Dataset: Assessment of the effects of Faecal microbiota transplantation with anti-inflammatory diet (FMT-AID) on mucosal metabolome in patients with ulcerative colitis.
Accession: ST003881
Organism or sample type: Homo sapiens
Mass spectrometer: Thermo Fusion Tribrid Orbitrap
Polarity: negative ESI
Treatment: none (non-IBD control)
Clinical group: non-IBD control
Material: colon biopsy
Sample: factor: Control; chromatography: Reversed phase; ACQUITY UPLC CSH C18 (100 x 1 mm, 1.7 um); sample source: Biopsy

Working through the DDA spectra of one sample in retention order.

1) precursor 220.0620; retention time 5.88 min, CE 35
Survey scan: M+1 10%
dominant [over 70%]: 160.039 [C9H6NO2- (loss of C2H4O2)]. minor [10 to 30%]: 188.034 [C10H6NO3- (loss of CH4O)],132.045 [C8H6NO- (loss of C3H4O3)],220.060 [C11H10NO4- (precursor)],159.032 [C9H5NO2-•]. trace [up to 10%]: 99.945,104.050 [C7H6N-],143.935,116.050,108.944,104.990,124.168.
Assignment: Ion formula C11H10NO4-; adduct and structure open. (p = 1.00)

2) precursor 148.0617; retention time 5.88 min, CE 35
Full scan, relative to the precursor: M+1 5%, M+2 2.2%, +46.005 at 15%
dominant [over 70%]: 120.066 [C4H10NO3- (loss of CO)]. major [30 to 70%]: 70.029 [C3H4NO- (loss of C2H6O3)]. minor [10 to 30%]: 148.061 [C5H10NO4- (precursor)],119.155.
Assignment: Ion formula C5H10NO4-; adduct and structure open. (p = 0.91)

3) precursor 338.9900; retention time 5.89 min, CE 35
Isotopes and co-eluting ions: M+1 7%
dominant [over 70%]: 96.969 [H2O4P-]. major [30 to 70%]: 78.958 [O3P-]. minor [10 to 30%]: 338.987 [C6H13O12P2- (precursor)],241.010 [C6H10O8P- (loss of H3PO4)]. trace [up to 10%]: 158.924,138.979 [C2H4O5P-],176.935,150.979,102.948,146.938,174.877.
Assignment: C6H13O12P2-; most likely C6H14O12P2 as [M-H]-. No structure assigned. (p = 0.99).
Ranked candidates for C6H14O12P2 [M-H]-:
- Fosfructose, O=P(O)(O)OCC1OC(O)(COP(=O)(O)O)C(O)C1O, p=30%
- 1,6-di-O-phosphono-fructose, O=C(COP(=O)(O)O)C(O)C(O)C(O)COP(=O)(O)O, p=14%
- Fructose 2,6-bisphosphate, O=P(O)(O)OCC1OC(CO)(OP(=O)(O)O)C(O)C1O, p=13%
- other, p=43%

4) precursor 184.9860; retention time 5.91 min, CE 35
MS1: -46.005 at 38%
dominant [over 70%]: 78.958 [O3P-],116.928,96.969 [H2O4P- (loss of C3H4O3)]. trace [up to 10%]: 184.985 [C3H6O7P- (precursor)],99.925,166.974,138.890,140.899.
Assignment: Ion formula C3H6O7P-; adduct and structure open. (p = 1.00)

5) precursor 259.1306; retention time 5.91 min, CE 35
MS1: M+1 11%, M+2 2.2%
dominant [over 70%]: 128.035 [C5H6NO3-],130.087 [C6H12NO2-]. major [30 to 70%]: 102.948,146.938. minor [10 to 30%]: 191.053,96.969,223.108 [C11H15N2O3- (loss of 2 H2O)],241.118 [C11H17N2O4- (loss of H2O)]. trace [up to 10%]: 197.128 [C10H17N2O2- (loss of CH2O3)],259.129 [C11H19N2O5- (precursor)],78.958,148.035,190.928,179.118,147.032,100.932,143.053,161.042,190.050.
Assignment: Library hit: gamma-Glutamylleucine; C11H20N2O5; [M-H]-; CC(C)CC(N=C(O)CCC(N)C(=O)O)C(=O)O. Stereochemistry is not determined.

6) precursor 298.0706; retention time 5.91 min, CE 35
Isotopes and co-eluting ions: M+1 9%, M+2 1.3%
dominant [over 70%]: 78.958 [O3P-]. major [30 to 70%]: 298.068 [C9H17NO8P- (precursor)],96.969 [H2O4P-]. trace [up to 10%]: 207.830.
Assignment: C9H17NO8P-; most likely C9H18NO8P as [M-H]-. No structure assigned. (p = 0.99).
Ranked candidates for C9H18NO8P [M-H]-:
- O=C(O)C1CCCN1CC(O)C(O)COP(=O)(O)O, p=27%
- Phosphopantothenic acid, CC(C)(COP(=O)(O)O)C(O)C(=O)NCCC(=O)O, p=20%
- other, p=53%

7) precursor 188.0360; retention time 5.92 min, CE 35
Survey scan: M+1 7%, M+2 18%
dominant [over 70%]: 160.039 [C9H6NO2- (loss of CO)]. major [30 to 70%]: 188.034 [C10H6NO3- (precursor)],132.045 [C8H6NO- (loss of C2O2)]. minor [10 to 30%]: 141.867,159.032 [C9H5NO2-•],104.050 [C7H6N- (loss of C3O3)]. trace [up to 10%]: 146.052,159.893,113.133,131.036.
Assignment: C10H6NO3-; most likely C10H7NO3 as [M-H]-. No structure assigned. (p = 0.98).
Ranked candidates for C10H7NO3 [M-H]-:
- [1,3]Dioxolo[4,5-g]isoquinolin-5(6H)-one, O=c1[nH]ccc2cc3c(cc12)OCO3, p=7%
- 5H-[1,3]dioxolo[4,5-g]quinolin-8-one, O=c1cc[nH]c2cc3c(cc12)OCO3, p=4%
- other, p=89%

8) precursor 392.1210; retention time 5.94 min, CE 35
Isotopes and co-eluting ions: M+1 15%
dominant [over 70%]: 87.008 [C3H3O3-]. minor [10 to 30%]: 170.045 [C7H8NO4-],98.061 [C5H8NO-]. trace [up to 10%]: 289.867,78.958,74.002,241.728,57.078.
Assignment: C15H22NO11-; most likely C15H23NO11 as [M-H]-. No structure assigned. (p = 0.91).
Ranked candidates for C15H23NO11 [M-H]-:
- CC(=O)NC1C(O)CC(O)(C(=O)O)OC1C(O)C(COC(C)=O)OC(C)=O, p=18%
- CC(=O)NC1C(O)CC(O)(C(=O)O)OC1C(OC(C)=O)C(O)COC(C)=O, p=12%
- CC(=O)NC(C(O)CC(=O)C(=O)O)C(O)C(OC(C)=O)C(O)COC(C)=O, p=3%
- other, p=67%

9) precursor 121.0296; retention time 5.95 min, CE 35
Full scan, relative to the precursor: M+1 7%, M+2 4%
dominant [over 70%]: 121.029 [C7H5O2- (precursor)]. minor [10 to 30%]: 92.026 [C6H4O-•]. trace [up to 10%]: 93.034 [C6H5O- (loss of CO)],116.079,62.051,82.912.
Assignment: C7H5O2-; most likely C7H6O2 as [M-H]-. No structure assigned. (p = 0.98).
Ranked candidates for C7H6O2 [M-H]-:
- 4-hydroxybenzaldehyde, O=Cc1ccc(O)cc1, p=41%
- 3-Hydroxybenzaldehyde, O=Cc1cccc(O)c1, p=17%
- oxepine-4-carbaldehyde, O=CC1=CC=COC=C1, p=7%
- 2-Hydroxybenzaldehyde, O=Cc1ccccc1O, p=6%
- other, p=29%

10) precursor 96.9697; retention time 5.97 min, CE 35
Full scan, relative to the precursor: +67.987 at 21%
dominant [over 70%]: 78.958 [O3P- (loss of H2O)]. minor [10 to 30%]: 79.957,96.969 [H2O4P- (precursor)].
Assignment: Ion formula H2O4P-; adduct and structure open. May be an in-source fragment. (p = 0.93)

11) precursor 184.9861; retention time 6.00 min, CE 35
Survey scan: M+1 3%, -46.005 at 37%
dominant [over 70%]: 78.958 [O3P-],116.928,96.969 [H2O4P- (loss of C3H4O3)]. minor [10 to 30%]: 99.925,184.985 [C3H6O7P- (precursor)]. trace [up to 10%]: 138.889,78.915,66.961.
Assignment: Ion formula C3H6O7P-; adduct and structure open. (p = 1.00)

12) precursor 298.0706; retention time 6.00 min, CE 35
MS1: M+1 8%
dominant [over 70%]: 78.958 [O3P-]. major [30 to 70%]: 298.068 [C9H17NO8P- (precursor)],96.969 [H2O4P-]. trace [up to 10%]: 114.055,130.086.
Assignment: C9H17NO8P-; most likely C9H18NO8P as [M-H]-. No structure assigned. (p = 0.99).
Ranked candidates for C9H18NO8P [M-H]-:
- O=C(O)C1CCCN1CC(O)C(O)COP(=O)(O)O, p=38%
- Phosphopantothenic acid, CC(C)(COP(=O)(O)O)C(O)C(=O)NCCC(=O)O, p=22%
- other, p=40%
